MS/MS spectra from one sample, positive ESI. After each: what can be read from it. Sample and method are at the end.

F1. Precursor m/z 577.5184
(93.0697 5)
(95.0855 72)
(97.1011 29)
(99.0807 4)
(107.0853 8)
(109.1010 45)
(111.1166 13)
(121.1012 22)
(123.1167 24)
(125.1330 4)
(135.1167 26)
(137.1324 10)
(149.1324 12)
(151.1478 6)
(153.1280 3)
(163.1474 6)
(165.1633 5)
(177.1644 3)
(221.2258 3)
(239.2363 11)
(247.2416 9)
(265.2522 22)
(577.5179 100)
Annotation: Ion formula C37H69O4+; adduct and structure open. Class: Glycerolipids. Confidence 1.00. Eluted at 84.5 min.
Peak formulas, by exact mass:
  577.5179 C37H69O4+ (precursor)
  265.2522 C18H33O+
  247.2416 C18H31+
  239.2363 C16H31O+
  221.2258 C16H29+
  177.1644 C13H21+
  165.1633 C12H21+
  163.1474 C12H19+
  153.1280 C10H17O+
  151.1478 C11H19+
  149.1324 C11H17+
  137.1324 C10H17+
  135.1167 C10H15+
  125.1330 C9H17+
  123.1167 C9H15+
  121.1012 C9H13+
  111.1166 C8H15+
  109.1010 C8H13+
  107.0853 C8H11+
  99.0807 C6H11O+
  97.1011 C7H13+
  95.0855 C7H11+
  93.0697 C7H9+

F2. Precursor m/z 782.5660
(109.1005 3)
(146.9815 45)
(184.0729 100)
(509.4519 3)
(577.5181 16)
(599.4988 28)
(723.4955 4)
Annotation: Ion formula C42H82NNaO8P+; adduct and structure open. Confidence 0.97. Eluted at 86.0 min.
Peak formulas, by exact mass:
  723.4955 C39H73NaO8P+ (loss of C3H9N)
  599.4988 C37H68NaO4+
  146.9815 C2H5NaO4P+

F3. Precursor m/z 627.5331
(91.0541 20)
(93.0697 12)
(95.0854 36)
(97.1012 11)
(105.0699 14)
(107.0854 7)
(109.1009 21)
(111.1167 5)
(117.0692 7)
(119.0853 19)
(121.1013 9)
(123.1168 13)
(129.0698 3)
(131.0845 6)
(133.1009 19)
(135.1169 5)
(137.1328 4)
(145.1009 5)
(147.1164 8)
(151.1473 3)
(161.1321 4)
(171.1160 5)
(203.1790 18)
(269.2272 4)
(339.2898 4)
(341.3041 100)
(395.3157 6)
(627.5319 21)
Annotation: Likely formula C41H72O5 ([M+H-H2O]+, ion C41H71O4+). Confidence 0.95. Eluted at 85.4 min.
Peak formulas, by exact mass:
  627.5319 C41H71O4+ (precursor)
  395.3157 C24H43O4+
  341.3041 C21H41O3+
  339.2898 C21H39O3+
  269.2272 C20H29+
  203.1790 C15H23+
  171.1160 C13H15+
  147.1164 C11H15+
  145.1009 C11H13+
  135.1169 C10H15+
  133.1009 C10H13+
  131.0845 C10H11+
  123.1168 C9H15+
  121.1013 C9H13+
  119.0853 C9H11+
  117.0692 C9H9+
  111.1167 C8H15+
  109.1009 C8H13+
  107.0854 C8H11+
  105.0699 C8H9+
  97.1012 C7H13+
  95.0854 C7H11+
  93.0697 C7H9+
  91.0541 C7H7+

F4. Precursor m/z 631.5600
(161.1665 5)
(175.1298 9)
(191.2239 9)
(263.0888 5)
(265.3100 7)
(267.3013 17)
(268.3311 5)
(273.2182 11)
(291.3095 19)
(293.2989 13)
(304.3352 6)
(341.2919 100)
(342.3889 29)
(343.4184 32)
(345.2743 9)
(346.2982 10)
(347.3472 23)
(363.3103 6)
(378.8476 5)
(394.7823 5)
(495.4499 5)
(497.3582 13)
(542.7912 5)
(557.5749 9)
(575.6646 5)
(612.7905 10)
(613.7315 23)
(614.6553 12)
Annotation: Unassigned. Eluted at 85.7 min.

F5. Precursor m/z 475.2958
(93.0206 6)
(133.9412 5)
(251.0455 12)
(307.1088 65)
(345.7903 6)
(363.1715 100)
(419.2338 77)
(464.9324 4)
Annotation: Likely formula C28H43O4P ([M+H]+, ion C28H44O4P+). Class: Organic phosphoric acids and derivatives. Confidence 0.98. Eluted at 85.8 min.
Structure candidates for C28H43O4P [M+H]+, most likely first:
  bis(2,4-ditert-butylphenyl) hydrogen phosphate, CC(C)(C)c1ccc(OP(=O)(O)Oc2ccc(C(C)(C)C)cc2C(C)(C)C)c(C(C)(C)C)c1 0.35
  something else 0.65
Peak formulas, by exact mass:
  419.2338 C24H36O4P+ (loss of C4H8)
  363.1715 C20H28O4P+
  307.1088 C16H20O4P+
  251.0455 C12H12O4P+

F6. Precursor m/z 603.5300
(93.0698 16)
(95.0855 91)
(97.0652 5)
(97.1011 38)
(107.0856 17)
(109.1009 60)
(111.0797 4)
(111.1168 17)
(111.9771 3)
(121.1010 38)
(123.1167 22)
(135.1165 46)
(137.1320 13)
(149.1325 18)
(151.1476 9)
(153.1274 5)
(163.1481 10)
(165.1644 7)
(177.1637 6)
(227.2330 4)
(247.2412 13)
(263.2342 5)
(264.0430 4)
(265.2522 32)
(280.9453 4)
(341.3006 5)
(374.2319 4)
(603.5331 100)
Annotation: Likely formula C39H72O5 ([M+H-H2O]+, ion C39H71O4+). Class: Glycerolipids. Confidence 0.95. Eluted at 84.0 min.
Peak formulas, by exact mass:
  603.5331 C39H71O4+ (precursor)
  265.2522 C18H33O+
  247.2412 C18H31+
  177.1637 C13H21+
  165.1644 C12H21+
  163.1481 C12H19+
  153.1274 C10H17O+
  151.1476 C11H19+
  149.1325 C11H17+
  137.1320 C10H17+
  135.1165 C10H15+
  123.1167 C9H15+
  121.1010 C9H13+
  111.1168 C8H15+
  111.0797 C7H11O+
  109.1009 C8H13+
  107.0856 C8H11+
  97.1011 C7H13+
  97.0652 C6H9O+
  95.0855 C7H11+
  93.0698 C7H9+

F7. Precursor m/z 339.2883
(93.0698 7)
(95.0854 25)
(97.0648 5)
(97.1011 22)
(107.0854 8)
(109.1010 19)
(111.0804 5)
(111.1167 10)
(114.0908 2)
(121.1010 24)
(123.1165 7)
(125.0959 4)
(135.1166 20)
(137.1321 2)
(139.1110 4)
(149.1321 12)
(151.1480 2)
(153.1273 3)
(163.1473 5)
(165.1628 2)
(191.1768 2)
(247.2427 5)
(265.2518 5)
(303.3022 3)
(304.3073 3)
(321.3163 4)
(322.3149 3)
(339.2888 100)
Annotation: Ion formula C21H39O3+; adduct and structure open. Confidence 1.00. Eluted at 86.2 min.
Peak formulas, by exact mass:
  339.2888 C21H39O3+ (precursor)
  265.2518 C18H33O+ (loss of C3H6O2)
  247.2427 C18H31+ (loss of C3H8O3)
  165.1628 C12H21+
  163.1473 C12H19+
  153.1273 C10H17O+
  151.1480 C11H19+
  149.1321 C11H17+
  139.1110 C9H15O+
  137.1321 C10H17+
  135.1166 C10H15+
  125.0959 C8H13O+
  123.1165 C9H15+
  121.1010 C9H13+
  111.1167 C8H15+
  111.0804 C7H11O+
  109.1010 C8H13+
  107.0854 C8H11+
  97.1011 C7H13+
  97.0648 C6H9O+
  95.0854 C7H11+
  93.0698 C7H9+

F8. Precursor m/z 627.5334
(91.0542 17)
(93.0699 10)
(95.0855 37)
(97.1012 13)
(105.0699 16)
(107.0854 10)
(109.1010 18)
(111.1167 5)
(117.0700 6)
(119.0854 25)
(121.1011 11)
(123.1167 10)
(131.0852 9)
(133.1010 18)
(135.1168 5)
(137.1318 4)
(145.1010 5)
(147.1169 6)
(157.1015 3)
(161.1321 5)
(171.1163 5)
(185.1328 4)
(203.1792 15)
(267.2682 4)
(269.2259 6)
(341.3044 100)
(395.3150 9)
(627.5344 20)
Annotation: Likely formula C41H72O5 ([M+H-H2O]+, ion C41H71O4+). Confidence 0.95. Eluted at 86.5 min.
Peak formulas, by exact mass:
  627.5344 C41H71O4+ (precursor)
  395.3150 C24H43O4+
  341.3044 C21H41O3+
  269.2259 C20H29+
  203.1792 C15H23+
  171.1163 C13H15+
  161.1321 C12H17+
  147.1169 C11H15+
  145.1010 C11H13+
  135.1168 C10H15+
  133.1010 C10H13+
  131.0852 C10H11+
  123.1167 C9H15+
  121.1011 C9H13+
  119.0854 C9H11+
  117.0700 C9H9+
  111.1167 C8H15+
  109.1010 C8H13+
  107.0854 C8H11+
  105.0699 C8H9+
  97.1012 C7H13+
  95.0855 C7H11+
  93.0699 C7H9+
  91.0542 C7H7+

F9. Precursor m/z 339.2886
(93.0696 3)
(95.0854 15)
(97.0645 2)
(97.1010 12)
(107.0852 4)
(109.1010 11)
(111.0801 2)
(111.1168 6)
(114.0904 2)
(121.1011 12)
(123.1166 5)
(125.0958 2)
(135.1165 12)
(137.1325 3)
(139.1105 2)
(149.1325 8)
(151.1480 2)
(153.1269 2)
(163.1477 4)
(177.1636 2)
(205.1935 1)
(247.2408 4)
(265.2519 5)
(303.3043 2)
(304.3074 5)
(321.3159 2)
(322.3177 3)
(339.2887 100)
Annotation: Ion formula C21H39O3+; adduct and structure open. Confidence 1.00. Eluted at 84.9 min.
Peak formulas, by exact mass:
  339.2887 C21H39O3+ (precursor)
  265.2519 C18H33O+ (loss of C3H6O2)
  247.2408 C18H31+ (loss of C3H8O3)
  177.1636 C13H21+
  163.1477 C12H19+
  153.1269 C10H17O+
  151.1480 C11H19+
  149.1325 C11H17+
  137.1325 C10H17+
  135.1165 C10H15+
  125.0958 C8H13O+
  123.1166 C9H15+
  121.1011 C9H13+
  111.1168 C8H15+
  111.0801 C7H11O+
  109.1010 C8H13+
  107.0852 C8H11+
  97.1010 C7H13+
  97.0645 C6H9O+
  95.0854 C7H11+
  93.0696 C7H9+

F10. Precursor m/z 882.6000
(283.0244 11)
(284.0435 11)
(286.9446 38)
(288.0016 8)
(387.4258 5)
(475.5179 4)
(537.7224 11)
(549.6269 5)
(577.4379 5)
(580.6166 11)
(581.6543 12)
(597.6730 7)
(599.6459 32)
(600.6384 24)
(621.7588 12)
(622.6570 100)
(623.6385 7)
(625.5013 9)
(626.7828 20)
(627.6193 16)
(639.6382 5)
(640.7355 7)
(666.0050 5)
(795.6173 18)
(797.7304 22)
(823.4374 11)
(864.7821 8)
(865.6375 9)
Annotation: Unknown. Eluted at 83.9 min.

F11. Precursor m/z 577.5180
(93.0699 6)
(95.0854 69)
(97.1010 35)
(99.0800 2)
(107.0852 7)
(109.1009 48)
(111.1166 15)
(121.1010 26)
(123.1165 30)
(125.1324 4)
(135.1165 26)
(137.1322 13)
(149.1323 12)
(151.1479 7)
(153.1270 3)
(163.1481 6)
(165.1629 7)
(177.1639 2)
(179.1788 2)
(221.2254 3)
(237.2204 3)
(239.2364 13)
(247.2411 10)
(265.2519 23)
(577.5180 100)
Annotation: Ion formula C37H69O4+; adduct and structure open. Confidence 1.00. Eluted at 85.6 min.
Peak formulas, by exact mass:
  577.5180 C37H69O4+ (precursor)
  265.2519 C18H33O+
  247.2411 C18H31+
  239.2364 C16H31O+
  165.1629 C12H21+
  163.1481 C12H19+
  153.1270 C10H17O+
  151.1479 C11H19+
  149.1323 C11H17+
  137.1322 C10H17+
  135.1165 C10H15+
  125.1324 C9H17+
  123.1165 C9H15+
  121.1010 C9H13+
  111.1166 C8H15+
  109.1009 C8H13+
  107.0852 C8H11+
  97.1010 C7H13+
  95.0854 C7H11+
  93.0699 C7H9+

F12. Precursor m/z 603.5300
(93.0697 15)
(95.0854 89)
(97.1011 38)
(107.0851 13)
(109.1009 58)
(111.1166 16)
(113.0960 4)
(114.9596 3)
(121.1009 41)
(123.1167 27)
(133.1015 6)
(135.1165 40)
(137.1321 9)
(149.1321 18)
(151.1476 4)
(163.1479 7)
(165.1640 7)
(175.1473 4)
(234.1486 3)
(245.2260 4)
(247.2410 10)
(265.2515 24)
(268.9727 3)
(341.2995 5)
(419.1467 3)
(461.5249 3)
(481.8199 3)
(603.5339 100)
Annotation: Likely formula C39H72O5 ([M+H-H2O]+, ion C39H71O4+). Class: Glycerolipids. Confidence 0.94. Eluted at 85.1 min.
Peak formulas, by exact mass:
  603.5339 C39H71O4+ (precursor)
  265.2515 C18H33O+
  247.2410 C18H31+
  245.2260 C18H29+
  175.1473 C13H19+
  165.1640 C12H21+
  163.1479 C12H19+
  151.1476 C11H19+
  149.1321 C11H17+
  137.1321 C10H17+
  135.1165 C10H15+
  133.1015 C10H13+
  123.1167 C9H15+
  121.1009 C9H13+
  113.0960 C7H13O+
  111.1166 C8H15+
  109.1009 C8H13+
  107.0851 C8H11+
  97.1011 C7H13+
  95.0854 C7H11+
  93.0697 C7H9+

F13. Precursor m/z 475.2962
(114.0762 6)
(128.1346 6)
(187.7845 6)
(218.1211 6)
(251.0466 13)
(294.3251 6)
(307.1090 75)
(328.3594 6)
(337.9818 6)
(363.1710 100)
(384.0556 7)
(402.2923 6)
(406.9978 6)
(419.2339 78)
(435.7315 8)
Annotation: Likely formula C28H43O4P ([M+H]+, ion C28H44O4P+). Confidence 0.97. Eluted at 86.9 min.
Structure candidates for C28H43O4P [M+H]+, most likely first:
  bis(2,4-ditert-butylphenyl) hydrogen phosphate, CC(C)(C)c1ccc(OP(=O)(O)Oc2ccc(C(C)(C)C)cc2C(C)(C)C)c(C(C)(C)C)c1 0.35
  something else 0.65
Peak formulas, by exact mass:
  419.2339 C24H36O4P+ (loss of C4H8)
  363.1710 C20H28O4P+
  307.1090 C16H20O4P+
  251.0466 C12H12O4P+

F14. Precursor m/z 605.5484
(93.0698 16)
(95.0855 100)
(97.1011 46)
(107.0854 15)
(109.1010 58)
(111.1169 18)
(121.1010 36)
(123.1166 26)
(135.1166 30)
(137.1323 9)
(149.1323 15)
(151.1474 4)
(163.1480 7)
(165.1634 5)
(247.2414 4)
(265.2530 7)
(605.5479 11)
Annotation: Likely formula C39H74O5 ([M+H-H2O]+, ion C39H73O4+). Confidence 0.94. Eluted at 86.3 min.
Peak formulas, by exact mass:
  605.5479 C39H73O4+ (precursor)
  265.2530 C18H33O+
  165.1634 C12H21+
  163.1480 C12H19+
  151.1474 C11H19+
  149.1323 C11H17+
  137.1323 C10H17+
  135.1166 C10H15+
  123.1166 C9H15+
  121.1010 C9H13+
  111.1169 C8H15+
  109.1010 C8H13+
  107.0854 C8H11+
  97.1011 C7H13+
  95.0855 C7H11+
  93.0698 C7H9+

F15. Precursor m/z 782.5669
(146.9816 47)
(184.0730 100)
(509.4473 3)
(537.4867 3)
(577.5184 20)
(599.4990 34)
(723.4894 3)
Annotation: Ion formula C42H82NNaO8P+; adduct and structure open. Confidence 0.97. Eluted at 84.6 min.
Peak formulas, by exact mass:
  599.4990 C37H68NaO4+
  146.9816 C2H5NaO4P+

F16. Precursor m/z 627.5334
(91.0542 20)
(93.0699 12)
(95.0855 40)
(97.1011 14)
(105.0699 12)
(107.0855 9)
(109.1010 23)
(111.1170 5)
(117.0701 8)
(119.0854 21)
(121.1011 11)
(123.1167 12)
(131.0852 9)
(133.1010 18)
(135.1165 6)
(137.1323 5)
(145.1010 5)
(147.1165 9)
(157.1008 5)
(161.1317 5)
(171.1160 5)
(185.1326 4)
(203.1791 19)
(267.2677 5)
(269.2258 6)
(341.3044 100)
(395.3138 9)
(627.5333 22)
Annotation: Likely formula C41H72O5 ([M+H-H2O]+, ion C41H71O4+). Class: Glycerolipids. Confidence 0.95. Eluted at 84.3 min.
Peak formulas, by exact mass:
  627.5333 C41H71O4+ (precursor)
  395.3138 C24H43O4+
  341.3044 C21H41O3+
  269.2258 C20H29+
  267.2677 C18H35O+
  203.1791 C15H23+
  171.1160 C13H15+
  161.1317 C12H17+
  157.1008 C12H13+
  147.1165 C11H15+
  145.1010 C11H13+
  137.1323 C10H17+
  135.1165 C10H15+
  133.1010 C10H13+
  131.0852 C10H11+
  123.1167 C9H15+
  121.1011 C9H13+
  119.0854 C9H11+
  117.0701 C9H9+
  111.1170 C8H15+
  109.1010 C8H13+
  107.0855 C8H11+
  105.0699 C8H9+
  97.1011 C7H13+
  95.0855 C7H11+
  93.0699 C7H9+
  91.0542 C7H7+

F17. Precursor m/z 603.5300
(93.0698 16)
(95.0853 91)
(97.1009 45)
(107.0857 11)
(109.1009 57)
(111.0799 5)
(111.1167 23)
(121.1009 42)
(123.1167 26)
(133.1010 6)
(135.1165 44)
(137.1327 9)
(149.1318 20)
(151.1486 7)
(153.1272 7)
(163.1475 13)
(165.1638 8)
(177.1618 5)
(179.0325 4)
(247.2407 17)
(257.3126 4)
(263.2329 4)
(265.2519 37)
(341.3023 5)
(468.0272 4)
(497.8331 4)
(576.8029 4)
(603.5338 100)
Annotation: Likely formula C39H72O5 ([M+H-H2O]+, ion C39H71O4+). Class: Glycerolipids. Confidence 0.95. Eluted at 86.1 min.
Peak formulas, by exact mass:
  603.5338 C39H71O4+ (precursor)
  265.2519 C18H33O+
  247.2407 C18H31+
  165.1638 C12H21+
  163.1475 C12H19+
  153.1272 C10H17O+
  151.1486 C11H19+
  149.1318 C11H17+
  137.1327 C10H17+
  135.1165 C10H15+
  133.1010 C10H13+
  123.1167 C9H15+
  121.1009 C9H13+
  111.1167 C8H15+
  111.0799 C7H11O+
  109.1009 C8H13+
  107.0857 C8H11+
  97.1009 C7H13+
  95.0853 C7H11+
  93.0698 C7H9+

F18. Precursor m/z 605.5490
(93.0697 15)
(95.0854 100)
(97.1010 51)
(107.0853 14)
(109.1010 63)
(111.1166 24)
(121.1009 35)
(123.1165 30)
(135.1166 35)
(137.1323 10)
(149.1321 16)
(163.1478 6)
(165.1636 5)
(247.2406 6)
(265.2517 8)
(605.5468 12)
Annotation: Likely formula C39H74O5 ([M+H-H2O]+, ion C39H73O4+). Confidence 0.93. Eluted at 85.3 min.
Peak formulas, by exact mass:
  605.5468 C39H73O4+ (precursor)
  265.2517 C18H33O+
  247.2406 C18H31+
  165.1636 C12H21+
  163.1478 C12H19+
  149.1321 C11H17+
  137.1323 C10H17+
  135.1166 C10H15+
  123.1165 C9H15+
  121.1009 C9H13+
  111.1166 C8H15+
  109.1010 C8H13+
  107.0853 C8H11+
  97.1010 C7H13+
  95.0854 C7H11+
  93.0697 C7H9+

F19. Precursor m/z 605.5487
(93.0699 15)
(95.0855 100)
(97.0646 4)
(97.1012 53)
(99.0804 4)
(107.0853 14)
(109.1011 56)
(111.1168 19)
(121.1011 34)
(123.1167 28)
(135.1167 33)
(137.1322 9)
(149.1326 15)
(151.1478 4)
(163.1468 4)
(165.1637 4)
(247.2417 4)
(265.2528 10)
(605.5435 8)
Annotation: Likely formula C39H74O5 ([M+H-H2O]+, ion C39H73O4+). Confidence 0.93. Eluted at 84.2 min.
Peak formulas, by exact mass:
  605.5435 C39H73O4+ (precursor)
  265.2528 C18H33O+
  149.1326 C11H17+
  137.1322 C10H17+
  135.1167 C10H15+
  123.1167 C9H15+
  121.1011 C9H13+
  111.1168 C8H15+
  109.1011 C8H13+
  107.0853 C8H11+
  97.1012 C7H13+
  97.0646 C6H9O+
  95.0855 C7H11+
  93.0699 C7H9+

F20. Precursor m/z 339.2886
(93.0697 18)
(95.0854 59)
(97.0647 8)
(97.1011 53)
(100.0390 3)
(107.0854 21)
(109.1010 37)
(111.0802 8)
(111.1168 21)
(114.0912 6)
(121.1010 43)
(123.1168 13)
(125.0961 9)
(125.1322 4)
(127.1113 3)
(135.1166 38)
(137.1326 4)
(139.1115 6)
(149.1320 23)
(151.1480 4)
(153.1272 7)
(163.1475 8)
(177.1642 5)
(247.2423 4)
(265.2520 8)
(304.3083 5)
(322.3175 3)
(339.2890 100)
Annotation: Ion formula C21H39O3+; adduct and structure open. Confidence 1.00. Eluted at 83.8 min.
Peak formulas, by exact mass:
  339.2890 C21H39O3+ (precursor)
  265.2520 C18H33O+ (loss of C3H6O2)
  247.2423 C18H31+ (loss of C3H8O3)
  177.1642 C13H21+
  163.1475 C12H19+
  153.1272 C10H17O+
  151.1480 C11H19+
  149.1320 C11H17+
  139.1115 C9H15O+
  137.1326 C10H17+
  135.1166 C10H15+
  127.1113 C8H15O+
  125.1322 C9H17+
  125.0961 C8H13O+
  123.1168 C9H15+
  121.1010 C9H13+
  111.1168 C8H15+
  111.0802 C7H11O+
  109.1010 C8H13+
  107.0854 C8H11+
  97.1011 C7H13+
  97.0647 C6H9O+
  95.0854 C7H11+
  93.0697 C7H9+

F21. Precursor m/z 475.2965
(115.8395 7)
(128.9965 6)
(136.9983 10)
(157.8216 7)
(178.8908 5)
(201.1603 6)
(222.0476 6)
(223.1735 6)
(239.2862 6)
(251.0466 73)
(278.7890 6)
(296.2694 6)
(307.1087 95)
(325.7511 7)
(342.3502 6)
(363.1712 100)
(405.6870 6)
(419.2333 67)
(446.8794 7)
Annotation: Likely formula C28H43O4P ([M+H]+, ion C28H44O4P+). Confidence 0.97. Eluted at 84.7 min.
Structure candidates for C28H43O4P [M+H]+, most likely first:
  bis(2,4-ditert-butylphenyl) hydrogen phosphate, CC(C)(C)c1ccc(OP(=O)(O)Oc2ccc(C(C)(C)C)cc2C(C)(C)C)c(C(C)(C)C)c1 0.35
  something else 0.65
Peak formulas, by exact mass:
  419.2333 C24H36O4P+ (loss of C4H8)
  363.1712 C20H28O4P+
  307.1087 C16H20O4P+
  251.0466 C12H12O4P+

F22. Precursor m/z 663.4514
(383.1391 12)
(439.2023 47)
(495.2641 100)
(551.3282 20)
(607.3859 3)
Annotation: Tris(2,4-di-tert-butylphenyl)phosphate, C42H63O4P, [M+H]+, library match (level 2). SMILES CC(C)(C)c1ccc(OP(=O)(Oc2ccc(C(C)(C)C)cc2C(C)(C)C)Oc2ccc(C(C)(C)C)cc2C(C)(C)C)c(C(C)(C)C)c1. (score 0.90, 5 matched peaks). Eluted at 86.0 min.
Peak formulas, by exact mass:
  551.3282 C34H48O4P+
  495.2641 C30H40O4P+
  439.2023 C26H32O4P+
  383.1391 C22H24O4P+

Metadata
Organism: Homo sapiens
Instrument: LTQ Orbitrap Velos
Preparation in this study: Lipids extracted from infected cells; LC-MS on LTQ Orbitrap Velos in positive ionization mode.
Sample: method: lipidomics, positive ionization, LTQ Orbitrap Velos; dose: MOI 5; material: cells; treatment: icSARS-CoV infection; time: 48 h post-infection; strain: 2B4
Dataset: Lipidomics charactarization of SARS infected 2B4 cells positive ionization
Keywords: proteomics
MassIVE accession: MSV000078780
